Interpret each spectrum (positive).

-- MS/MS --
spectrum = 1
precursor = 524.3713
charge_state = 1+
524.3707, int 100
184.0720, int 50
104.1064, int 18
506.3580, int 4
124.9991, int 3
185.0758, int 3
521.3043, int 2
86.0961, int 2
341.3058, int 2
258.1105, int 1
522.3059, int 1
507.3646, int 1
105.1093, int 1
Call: Peaks explained: 506.3580 C26H53NO6P+, 184.0720 C5H15NO4P+, 104.1064 C5H14NO+. Level 3: LPC 18:0 | C26H54NO7P | [M+H]+. Retention time: 6.4 min.

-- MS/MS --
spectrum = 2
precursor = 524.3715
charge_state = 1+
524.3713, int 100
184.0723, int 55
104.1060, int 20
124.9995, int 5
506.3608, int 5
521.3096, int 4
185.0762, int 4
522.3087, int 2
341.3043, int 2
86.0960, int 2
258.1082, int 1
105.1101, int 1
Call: Assigned ions: 506.3608 C26H53NO6P+, 184.0723 C5H15NO4P+, 124.9995 C2H6O4P+, 104.1060 C5H14NO+. Fragments are those of a lysophosphatidylcholine. Mass fits LPC 18:0, C26H54NO7P, as [M+H]+. Retention time: 6.4 min.

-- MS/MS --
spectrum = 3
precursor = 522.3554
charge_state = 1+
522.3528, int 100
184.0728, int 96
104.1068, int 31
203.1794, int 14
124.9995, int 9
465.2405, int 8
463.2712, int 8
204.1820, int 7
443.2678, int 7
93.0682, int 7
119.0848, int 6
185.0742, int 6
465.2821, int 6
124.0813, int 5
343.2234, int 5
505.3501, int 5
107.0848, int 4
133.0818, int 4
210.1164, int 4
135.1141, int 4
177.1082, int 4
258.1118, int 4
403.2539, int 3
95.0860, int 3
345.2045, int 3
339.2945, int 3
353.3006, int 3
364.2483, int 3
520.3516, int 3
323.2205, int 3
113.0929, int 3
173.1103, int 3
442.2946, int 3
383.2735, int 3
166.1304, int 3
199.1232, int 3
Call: Fragments: 203.1794 C15H23+, 184.0728 C5H15NO4P+, 124.9995 C2H6O4P+, 119.0848 C9H11+, 104.1068 C5H14NO+, 93.0682 C7H9+. [M+H]+ of LPC 18:1, C26H52NO7P (rule-based lipid annotation). Retention time: 6.0 min.

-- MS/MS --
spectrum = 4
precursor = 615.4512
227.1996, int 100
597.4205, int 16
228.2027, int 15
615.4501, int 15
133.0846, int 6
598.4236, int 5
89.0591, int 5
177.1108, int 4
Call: Not annotated. Retention time: 6.2 min.

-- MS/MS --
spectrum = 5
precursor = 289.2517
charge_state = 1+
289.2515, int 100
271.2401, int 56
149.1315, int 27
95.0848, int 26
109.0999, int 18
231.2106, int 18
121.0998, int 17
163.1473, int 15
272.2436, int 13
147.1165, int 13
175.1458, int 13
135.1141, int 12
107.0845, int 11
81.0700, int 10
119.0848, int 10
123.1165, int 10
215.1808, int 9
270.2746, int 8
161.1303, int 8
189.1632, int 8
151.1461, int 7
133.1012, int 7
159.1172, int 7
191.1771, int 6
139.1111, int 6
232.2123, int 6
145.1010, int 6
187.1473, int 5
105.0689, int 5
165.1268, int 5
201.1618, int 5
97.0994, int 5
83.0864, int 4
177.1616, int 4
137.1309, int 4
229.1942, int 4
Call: Fragment formulas: 271.2401 C20H31+, 149.1315 C11H17+, 95.0848 C7H11+. The ion is C20H33O+. Likely class: Prenol lipids. Estimated probability 1.00. Retention time: 6.0 min.

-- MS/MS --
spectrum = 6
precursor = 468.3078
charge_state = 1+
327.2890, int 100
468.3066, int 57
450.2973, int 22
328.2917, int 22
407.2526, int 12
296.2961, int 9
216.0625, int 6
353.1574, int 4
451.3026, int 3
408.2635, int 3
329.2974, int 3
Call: Main product ions: 450.2973 C22H45NO6P+, 327.2890 C20H39O3+. Lipid: LPE 17:0 (C22H46NO7P, [M+H]+). Retention time: 6.1 min.

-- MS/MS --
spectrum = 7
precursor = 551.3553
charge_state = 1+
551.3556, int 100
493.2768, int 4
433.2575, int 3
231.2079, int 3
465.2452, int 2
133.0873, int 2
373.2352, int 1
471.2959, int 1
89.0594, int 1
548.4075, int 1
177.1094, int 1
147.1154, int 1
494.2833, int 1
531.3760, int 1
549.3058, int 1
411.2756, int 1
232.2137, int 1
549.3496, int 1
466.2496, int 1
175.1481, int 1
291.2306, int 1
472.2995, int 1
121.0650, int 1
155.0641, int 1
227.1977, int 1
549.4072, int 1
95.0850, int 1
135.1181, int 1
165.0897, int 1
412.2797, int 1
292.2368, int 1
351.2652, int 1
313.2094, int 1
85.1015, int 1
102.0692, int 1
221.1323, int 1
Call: The ion is C29H52NaO8+. Another ion of the same compound would help confirm this. Estimated probability 0.94. Retention time: 6.4 min.

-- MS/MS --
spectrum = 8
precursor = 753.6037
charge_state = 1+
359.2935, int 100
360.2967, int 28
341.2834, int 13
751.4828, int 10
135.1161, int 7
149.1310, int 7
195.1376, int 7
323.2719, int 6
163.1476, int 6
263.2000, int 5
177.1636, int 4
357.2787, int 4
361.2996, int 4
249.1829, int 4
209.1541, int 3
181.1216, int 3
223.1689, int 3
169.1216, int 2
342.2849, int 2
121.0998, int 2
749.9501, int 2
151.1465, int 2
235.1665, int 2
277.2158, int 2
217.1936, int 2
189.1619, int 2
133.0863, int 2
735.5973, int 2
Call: Fragment formulas: 359.2935 C24H39O2+, 341.2834 C24H37O+, 149.1310 C11H17+, 135.1161 C10H15+. The ion is C48H81O6+. Likely class: Steroids and steroid derivatives. Estimated probability 1.00. Retention time: 6.2 min.

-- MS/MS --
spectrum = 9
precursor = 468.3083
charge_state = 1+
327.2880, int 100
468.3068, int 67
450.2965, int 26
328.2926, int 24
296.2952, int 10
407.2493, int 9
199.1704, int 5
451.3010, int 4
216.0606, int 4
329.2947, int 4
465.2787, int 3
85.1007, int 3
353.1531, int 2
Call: Main product ions: 450.2965 C22H45NO6P+, 327.2880 C20H39O3+, 296.2952 C19H38NO+. Fragments are those of a lysophosphatidylethanolamine. Mass fits LPE 17:0, C22H46NO7P, as [M+H]+. Retention time: 6.1 min.

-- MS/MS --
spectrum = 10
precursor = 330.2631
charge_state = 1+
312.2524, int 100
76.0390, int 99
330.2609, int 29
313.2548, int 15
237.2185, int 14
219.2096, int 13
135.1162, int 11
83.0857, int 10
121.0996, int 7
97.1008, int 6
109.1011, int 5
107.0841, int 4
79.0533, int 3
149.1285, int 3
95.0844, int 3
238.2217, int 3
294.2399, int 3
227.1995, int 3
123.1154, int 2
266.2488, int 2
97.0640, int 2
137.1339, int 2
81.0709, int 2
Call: [M+H]+ of 3-hydroxyhexadecanoyl glycine (C18H35NO4); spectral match. C(=O)(CC(O)CCCCCCCCCCCCC)NCC(=O)O The spectrum does not place double bonds or branches. Retention time: 6.0 min.

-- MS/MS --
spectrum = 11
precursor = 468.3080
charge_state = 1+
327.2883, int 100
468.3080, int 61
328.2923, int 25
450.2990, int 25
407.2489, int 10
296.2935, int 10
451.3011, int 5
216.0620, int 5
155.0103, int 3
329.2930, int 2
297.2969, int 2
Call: Assigned ions: 327.2883 C20H39O3+, 296.2935 C19H38NO+, 216.0620 C5H15NO6P+. lysophosphatidylethanolamine; LPE 17:0; C22H46NO7P; [M+H]+. Retention time: 6.1 min.

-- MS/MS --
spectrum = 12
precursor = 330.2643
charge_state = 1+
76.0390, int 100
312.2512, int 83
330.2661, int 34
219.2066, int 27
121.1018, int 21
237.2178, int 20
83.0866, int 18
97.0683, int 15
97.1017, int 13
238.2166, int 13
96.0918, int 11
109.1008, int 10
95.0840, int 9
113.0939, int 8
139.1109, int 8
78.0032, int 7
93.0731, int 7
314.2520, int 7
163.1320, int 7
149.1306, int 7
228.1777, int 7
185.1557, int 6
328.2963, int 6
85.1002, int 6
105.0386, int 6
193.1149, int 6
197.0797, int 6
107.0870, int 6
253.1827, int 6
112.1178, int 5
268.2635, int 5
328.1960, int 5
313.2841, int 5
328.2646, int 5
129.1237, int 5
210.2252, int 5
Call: Peaks explained: 312.2512 C18H34NO3+, 97.1017 C7H13+, 76.0390 C2H6NO2+. Formula C18H35NO4, ion [M+H]+. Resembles 3-hydroxyhexadecanoyl glycine (CCCCCCCCCCCCCC(O)CC(=O)NCC(=O)O) but not peak for peak; possibly an isomer. Branching and double-bond position are not determined by this spectrum. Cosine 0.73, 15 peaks. Retention time: 6.1 min.

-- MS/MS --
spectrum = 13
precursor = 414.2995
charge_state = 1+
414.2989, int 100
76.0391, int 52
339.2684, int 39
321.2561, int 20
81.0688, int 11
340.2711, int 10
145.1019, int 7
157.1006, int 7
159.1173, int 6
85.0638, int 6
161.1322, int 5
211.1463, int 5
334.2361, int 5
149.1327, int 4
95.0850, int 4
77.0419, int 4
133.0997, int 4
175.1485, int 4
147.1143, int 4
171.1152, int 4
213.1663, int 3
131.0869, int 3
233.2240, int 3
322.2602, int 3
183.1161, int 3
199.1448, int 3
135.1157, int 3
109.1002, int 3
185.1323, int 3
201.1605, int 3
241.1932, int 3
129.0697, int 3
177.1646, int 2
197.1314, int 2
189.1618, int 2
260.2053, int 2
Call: Peaks explained: 339.2684 C24H35O+, 321.2561 C24H33+, 157.1006 C12H13+, 85.0638 C5H9O+, 81.0688 C6H9+, 76.0391 C2H6NO2+. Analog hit: Val-HDCA | CC(C)C(NC(=O)CCC(C)C1CCC2C3CC(O)C4CC(O)CCC4(C)C3CCC12C)C(=O)O | [M+H-2H2O]+ | delta -42.0470 | -C3H6. Ion formula C26H40NO3+. The formula is firmer than the structure. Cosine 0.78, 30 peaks. Retention time: 6.9 min.

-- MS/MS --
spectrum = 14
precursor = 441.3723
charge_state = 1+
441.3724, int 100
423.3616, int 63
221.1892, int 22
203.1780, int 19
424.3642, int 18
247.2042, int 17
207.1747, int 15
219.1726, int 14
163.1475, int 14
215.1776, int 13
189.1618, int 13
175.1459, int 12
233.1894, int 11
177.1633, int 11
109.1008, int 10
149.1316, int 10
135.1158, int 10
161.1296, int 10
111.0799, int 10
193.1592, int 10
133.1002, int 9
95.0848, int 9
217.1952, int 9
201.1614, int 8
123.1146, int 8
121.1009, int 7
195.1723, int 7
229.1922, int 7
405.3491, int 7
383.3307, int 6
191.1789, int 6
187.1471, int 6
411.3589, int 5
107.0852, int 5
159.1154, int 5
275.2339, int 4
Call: Peaks explained: 423.3616 C30H47O+, 221.1892 C15H25O+, 203.1780 C15H23+. The ion is C30H49O2+. Likely class: Prenol lipids. Estimated probability 1.00. Retention time: 6.6 min.

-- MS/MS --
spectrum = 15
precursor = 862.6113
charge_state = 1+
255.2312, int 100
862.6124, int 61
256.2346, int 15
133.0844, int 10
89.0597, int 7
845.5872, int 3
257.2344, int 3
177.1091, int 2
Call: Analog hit: *OCC(COP(=O)(O)OCC(CO)O*)O* with * = 3 chains, 42:2 in total | [M+NH4]+ | delta -28.0313 | -C2H4. Ion C46H89NO11P+, neutral C46H85O11P. Probably C2H4 fewer (chain two carbons shorter); the site is not known. The link is tentative. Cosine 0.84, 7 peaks. Retention time: 6.8 min.

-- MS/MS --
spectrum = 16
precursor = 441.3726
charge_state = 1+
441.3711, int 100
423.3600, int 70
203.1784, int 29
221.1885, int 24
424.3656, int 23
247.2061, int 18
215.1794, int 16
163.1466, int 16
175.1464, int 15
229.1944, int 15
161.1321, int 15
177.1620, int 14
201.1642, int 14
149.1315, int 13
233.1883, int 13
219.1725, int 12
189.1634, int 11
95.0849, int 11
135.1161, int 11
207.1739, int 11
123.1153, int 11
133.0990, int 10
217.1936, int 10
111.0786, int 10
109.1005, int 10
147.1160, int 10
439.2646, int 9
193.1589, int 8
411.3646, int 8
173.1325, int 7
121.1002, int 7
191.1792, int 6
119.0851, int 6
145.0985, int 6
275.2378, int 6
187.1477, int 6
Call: Assigned ions: 423.3600 C30H47O+, 203.1784 C15H23+. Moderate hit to Soyaspongenol C, CC1(C)C=CC2(C)CCC3(C)C(=CCC4C5(C)CCC(O)C(C)(CO)C5CCC43C)C2C1; C30H48O2 as [M+H]+. The formula is firmer than the structure. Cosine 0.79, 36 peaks. Retention time: 6.6 min.

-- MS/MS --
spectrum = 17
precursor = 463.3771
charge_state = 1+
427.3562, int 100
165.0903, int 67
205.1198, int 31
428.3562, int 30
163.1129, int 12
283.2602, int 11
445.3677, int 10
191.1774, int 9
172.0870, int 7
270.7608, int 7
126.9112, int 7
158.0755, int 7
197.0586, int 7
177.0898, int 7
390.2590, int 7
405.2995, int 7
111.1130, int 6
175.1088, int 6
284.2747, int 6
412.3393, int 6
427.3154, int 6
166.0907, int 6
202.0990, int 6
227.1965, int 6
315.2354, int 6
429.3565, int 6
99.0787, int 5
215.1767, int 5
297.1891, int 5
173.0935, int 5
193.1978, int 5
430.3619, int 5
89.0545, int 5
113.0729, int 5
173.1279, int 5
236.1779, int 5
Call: Fragments: 445.3677 C29H49O3+, 427.3562 C29H47O2+, 283.2602 C18H35O2+, 205.1198 C13H17O2+, 191.1774 C14H23+, 165.0903 C10H13O2+. The ion is C29H51O4+. Estimated probability 0.97. Retention time: 7.4 min.

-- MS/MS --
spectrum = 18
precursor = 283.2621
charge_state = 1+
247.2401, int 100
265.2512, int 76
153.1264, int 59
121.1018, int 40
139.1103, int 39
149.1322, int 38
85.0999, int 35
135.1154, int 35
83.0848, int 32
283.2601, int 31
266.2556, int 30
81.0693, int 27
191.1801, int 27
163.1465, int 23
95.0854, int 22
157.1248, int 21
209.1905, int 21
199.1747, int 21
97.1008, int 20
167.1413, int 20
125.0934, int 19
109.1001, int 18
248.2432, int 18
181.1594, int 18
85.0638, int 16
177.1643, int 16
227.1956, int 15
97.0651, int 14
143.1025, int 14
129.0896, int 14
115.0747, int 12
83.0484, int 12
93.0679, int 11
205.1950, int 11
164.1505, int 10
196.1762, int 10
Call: Assigned ions: 265.2512 C18H33O+, 247.2401 C18H31+, 153.1264 C10H17O+, 139.1103 C9H15O+. The ion is C18H35O2+. Estimated probability 1.00. Retention time: 6.4 min.

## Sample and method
Sample origin: Homo sapiens
Mass spectrometer: maXis
Preparation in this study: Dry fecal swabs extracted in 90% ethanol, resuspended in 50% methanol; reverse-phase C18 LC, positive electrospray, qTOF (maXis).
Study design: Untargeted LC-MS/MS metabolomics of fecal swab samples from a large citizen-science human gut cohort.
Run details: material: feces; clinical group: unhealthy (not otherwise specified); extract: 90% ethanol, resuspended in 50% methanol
Study: AmericanGut3K dataset
